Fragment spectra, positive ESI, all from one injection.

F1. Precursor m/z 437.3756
95.0775:6 105.0671:10[C3H9N2O2+] 107.0916:6 109.0930:15 121.0910:4 277.2251:7[C17H29N2O+ (C9H20O2 lost)] 357.3168:7[C25H41O+ (CH8N2O2 lost)] 367.2919:16[C21H39N2O3+ (C5H10 lost)] 384.3251:34[C26H42NO+ (2 H2O + NH3 lost)] 385.3104:84 386.3170:28 387.2592:5 402.3338:100[C26H44NO2+ (H2O + NH3 lost)] 403.3296:59[C25H43N2O2+ (CH6O lost)] 404.3280:15 419.3611:9[C26H47N2O2+ (H2O lost)] 420.3501:53[C26H46NO3+ (NH3 lost)] 421.3439:8[C25H45N2O3+ (CH4 lost)] 437.3711:40[C26H49N2O3+ precursor]
Which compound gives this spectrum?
Ion formula probably C26H49N2O3+. Estimated probability 0.59. Eluted at 22.1 min.

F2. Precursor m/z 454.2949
282.2791:7[C18H36NO+ (C3H9O6P lost)] 313.2731:100[C19H37O3+ (C2H8NO4P lost)] 314.2747:17 381.3119:11 382.3152:5 393.2437:6[C19H38O6P+ (C2H7NO lost)] 399.3247:6
Best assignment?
Fragments are those of a lysophosphatidylethanolamine. Mass fits LPE 16:0, C21H44NO7P, as [M+H]+. Eluted at 22.2 min.

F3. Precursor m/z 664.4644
121.0619:4 133.0847:3[C6H13O3+] 277.2124:9 303.2343:2[C20H31O2+] 309.1843:2[C21H25O2+] 321.2380:8 535.3095:6[C26H47O11+ (C8H19N lost)] 603.4025:2 647.4324:53[C34H63O11+ (NH3 lost)] 648.4351:21 649.4385:5 664.4591:100[C34H66NO11+ precursor]
Which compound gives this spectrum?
Ion formula C34H66NO11+; adduct and structure open. Class: Benzene and substituted derivatives. Estimated probability 0.97. Eluted at 24.1 min.

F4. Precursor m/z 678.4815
121.0633:3[C8H9O+] 133.0846:3[C6H13O3+] 291.2291:7[C19H31O2+] 309.1916:2[C14H29O7+] 317.2455:2[C21H33O2+] 335.2552:5[C21H35O3+] 535.3102:5[C26H47O11+ (C9H21N lost)] 661.4509:43[C35H65O11+ (NH3 lost)] 662.4528:17 663.4581:4 678.4769:100[C35H68NO11+ precursor]
Which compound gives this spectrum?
Ion formula C35H68NO11+; adduct and structure open. Estimated probability 0.96. Eluted at 25.0 min.

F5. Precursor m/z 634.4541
121.0608:4 133.0838:3 291.2307:12[C19H31O2+] 335.2575:9[C21H35O3+] 491.2816:13[C24H43O10+ (C9H21N lost)] 492.2856:4 617.4253:70[C33H61O10+ (NH3 lost)] 618.4265:25 619.4234:6 634.4505:100[C33H64NO10+ precursor]
Which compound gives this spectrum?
Ion formula C33H64NO10+; adduct and structure open. Estimated probability 0.91. Eluted at 25.0 min.

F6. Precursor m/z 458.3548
121.0606:7 133.0867:4 277.2181:8 291.2296:17 315.1801:100[C16H27O6+ (C9H21N lost)] 316.1836:16 441.3192:26[C25H45O6+ (NH3 lost)] 442.3210:6
Identity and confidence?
C25H48NO6+; most likely C25H44O6 as [M+NH4]+. No structure assigned. Estimated probability 0.92. Eluted at 25.7 min.
Ranked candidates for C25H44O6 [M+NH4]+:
CCCCCCC(C)(C)c1ccc(OCCOCCOCCOCCOCCO)cc1 0.26
CCCCCCCCCc1ccc(OCCOCCOCCOCCOCCO)cc1 0.11
CCCCCC(C)(CC)c1ccc(OCCOCCOCCOCCOCCO)cc1 0.04
not listed 0.59

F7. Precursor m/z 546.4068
91.0476:6 105.0655:6 119.0748:5 121.0618:30 131.0707:5[C6H11O3+] 132.0898:6 133.0833:71 134.0866:5 135.0836:4 147.0790:6[C10H11O+] 149.1012:4 165.0905:9[C10H13O2+] 177.1166:11 291.2306:46[C19H31O2+] 292.2340:9 315.1811:9[C16H27O6+] 335.2570:23 336.2578:6 359.2038:6[C18H31O7+ (C11H25NO lost)] 403.2314:67[C20H35O8+ (C9H21N lost)] 404.2339:17 485.3424:5[C27H49O7+ (C2H7NO lost)] 529.3712:100[C29H53O8+ (NH3 lost)] 530.3745:36 531.3747:7
Which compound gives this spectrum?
Ion formula C29H56NO8+; adduct and structure open. Estimated probability 0.92. Eluted at 25.8 min.

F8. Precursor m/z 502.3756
91.0480:5 105.0656:4 121.0615:24 133.0841:34 165.0917:6[C10H13O2+] 271.1520:8[C14H23O5+] 291.2300:50 292.2337:9 315.1783:8[C16H27O6+ (C11H25NO lost)] 335.2554:13 359.2061:100[C18H31O7+ (C9H21N lost)] 360.2079:19 485.3451:61[C27H49O7+ (NH3 lost)] 486.3467:17 502.3709:6[C27H52NO7+ precursor]
Which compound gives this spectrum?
C27H52NO7+; most likely C27H48O7 as [M+NH4]+. No structure assigned. Estimated probability 0.95. Eluted at 25.9 min.
Ranked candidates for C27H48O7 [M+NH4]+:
CCCCCCC(C)(C)c1ccc(OCCOCCOCCOCCOCCOCCO)cc1 0.16
CCCCCCCCCc1ccc(OCCOCCOCCOCCOCCOCCO)cc1 0.04
not listed 0.80

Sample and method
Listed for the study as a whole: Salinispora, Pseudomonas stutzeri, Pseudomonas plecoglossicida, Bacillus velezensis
Instrument: micrOTOF-Q II
Preparation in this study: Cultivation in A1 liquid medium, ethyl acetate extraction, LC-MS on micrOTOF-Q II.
Run details: medium: A1 liquid medium; material: culture extract; extract: ethyl acetate
Study: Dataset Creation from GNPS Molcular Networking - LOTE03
Keywords: Marine, Bacteria
Repository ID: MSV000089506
